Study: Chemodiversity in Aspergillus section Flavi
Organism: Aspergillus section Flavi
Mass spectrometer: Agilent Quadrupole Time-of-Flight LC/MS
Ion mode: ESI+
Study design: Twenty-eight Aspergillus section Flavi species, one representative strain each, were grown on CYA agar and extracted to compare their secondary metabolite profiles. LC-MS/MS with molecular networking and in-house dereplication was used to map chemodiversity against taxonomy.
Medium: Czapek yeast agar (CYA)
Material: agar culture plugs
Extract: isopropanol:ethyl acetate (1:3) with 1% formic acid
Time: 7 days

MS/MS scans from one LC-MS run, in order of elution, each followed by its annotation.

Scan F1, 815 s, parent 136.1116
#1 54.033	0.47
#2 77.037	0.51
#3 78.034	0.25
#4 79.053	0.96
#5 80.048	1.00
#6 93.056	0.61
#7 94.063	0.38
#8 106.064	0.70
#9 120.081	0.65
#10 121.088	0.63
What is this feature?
Fragments: 80.048 C5H6N+, 79.053 C6H7+. The ion is C9H14N+. (p = 1.00)

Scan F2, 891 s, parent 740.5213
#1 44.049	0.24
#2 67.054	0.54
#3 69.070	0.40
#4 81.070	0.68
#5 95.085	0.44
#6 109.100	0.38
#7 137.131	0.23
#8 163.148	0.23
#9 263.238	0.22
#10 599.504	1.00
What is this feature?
Peaks explained: 599.504 C39H67O4+, 95.085 C7H11+, 81.070 C6H9+, 67.054 C5H7+. Fragments are those of a phosphatidylethanolamine. Mass fits PE 36:4, C41H74NO8P, as [M+H]+.

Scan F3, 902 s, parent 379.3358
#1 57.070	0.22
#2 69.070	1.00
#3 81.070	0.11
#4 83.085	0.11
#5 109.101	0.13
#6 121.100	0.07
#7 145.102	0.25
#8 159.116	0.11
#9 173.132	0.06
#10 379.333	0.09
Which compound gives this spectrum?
The ion is C28H43+. (p = 1.00).
Structure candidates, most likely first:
  Ergosterol, CC(C)C(C)C=CC(C)C1CCC2C3=CC=C4CC(O)CCC4(C)C3CCC21C as [M+H-H2O]+, p=0.26
  CC(C)C(C)C=CC(C)C1CCC2C3C(O)C=C4CC(O)CCC4(C)C3CCC12C as [M+H-2H2O]+, p=0.08
  CC1=C(C=CC2=CCCC3(C)C2CCC3C(C)C=CC(C)C(C)C)CC(O)CC1 as [M+H-H2O]+, p=0.04
  ergosta-7,22-diene-3beta,6beta-diol, CC(C)C(C)C=CC(C)C1CCC2C3=CC(O)C4CC(O)CCC4(C)C3CCC21C as [M+H-2H2O]+, p=0.03
  none of these, p=0.59

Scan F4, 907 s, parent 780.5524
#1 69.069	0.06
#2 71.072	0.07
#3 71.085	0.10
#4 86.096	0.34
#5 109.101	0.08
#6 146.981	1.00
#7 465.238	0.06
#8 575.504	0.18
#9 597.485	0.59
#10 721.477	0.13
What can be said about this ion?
Ion C42H80NNaO8P+, likely [M+Na]+ of C42H80NO8P; structure open. (p = 0.95)

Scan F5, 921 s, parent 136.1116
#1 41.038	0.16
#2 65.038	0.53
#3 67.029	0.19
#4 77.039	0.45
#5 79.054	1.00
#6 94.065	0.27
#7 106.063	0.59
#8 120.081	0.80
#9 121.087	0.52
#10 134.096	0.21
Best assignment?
The ion is C9H14N+. (p = 1.00)

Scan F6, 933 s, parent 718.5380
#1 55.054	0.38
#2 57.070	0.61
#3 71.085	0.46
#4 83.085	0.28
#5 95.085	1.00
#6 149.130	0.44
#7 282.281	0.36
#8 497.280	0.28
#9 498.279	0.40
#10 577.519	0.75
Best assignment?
Main product ions: 577.519 C37H69O4+, 95.085 C7H11+, 57.070 C4H9+. Fragments are those of a phosphatidylethanolamine. Mass fits PE 34:1, C39H76NO8P, as [M+H]+.

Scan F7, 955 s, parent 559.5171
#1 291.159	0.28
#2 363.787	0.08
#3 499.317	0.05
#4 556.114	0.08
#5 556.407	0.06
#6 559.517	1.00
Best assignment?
Not annotated.

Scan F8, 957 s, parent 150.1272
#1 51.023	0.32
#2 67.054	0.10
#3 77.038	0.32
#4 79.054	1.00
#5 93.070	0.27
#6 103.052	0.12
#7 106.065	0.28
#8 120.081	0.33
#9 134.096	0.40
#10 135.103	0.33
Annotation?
The ion is C10H16N+. (p = 0.99)

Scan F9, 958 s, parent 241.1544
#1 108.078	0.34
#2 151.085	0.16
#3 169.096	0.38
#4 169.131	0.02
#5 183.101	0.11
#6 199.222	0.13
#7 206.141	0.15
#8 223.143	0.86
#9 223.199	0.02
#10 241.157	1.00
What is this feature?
Unknown.

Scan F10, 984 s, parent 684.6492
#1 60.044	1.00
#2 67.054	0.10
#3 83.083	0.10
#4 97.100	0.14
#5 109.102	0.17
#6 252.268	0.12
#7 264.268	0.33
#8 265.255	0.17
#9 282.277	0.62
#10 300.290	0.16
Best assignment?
Ion C42H86NO5+, likely [M+H]+ of C42H85NO5; structure open. (p = 0.95)

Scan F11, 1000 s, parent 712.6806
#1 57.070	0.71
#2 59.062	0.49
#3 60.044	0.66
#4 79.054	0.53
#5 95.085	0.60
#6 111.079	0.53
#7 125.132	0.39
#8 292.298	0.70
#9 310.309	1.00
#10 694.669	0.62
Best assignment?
The ion is C44H90NO5+. (p = 0.95)

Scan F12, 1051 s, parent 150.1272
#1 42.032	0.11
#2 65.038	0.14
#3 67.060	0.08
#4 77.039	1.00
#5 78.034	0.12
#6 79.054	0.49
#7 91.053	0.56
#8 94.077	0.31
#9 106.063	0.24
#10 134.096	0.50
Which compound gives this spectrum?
Main product ions: 134.096 C9H12N+, 91.053 C7H7+, 79.054 C6H7+, 78.034 C5H4N+, 77.039 C6H5+, 65.038 C5H5+. The ion is C10H16N+. (p = 1.00)
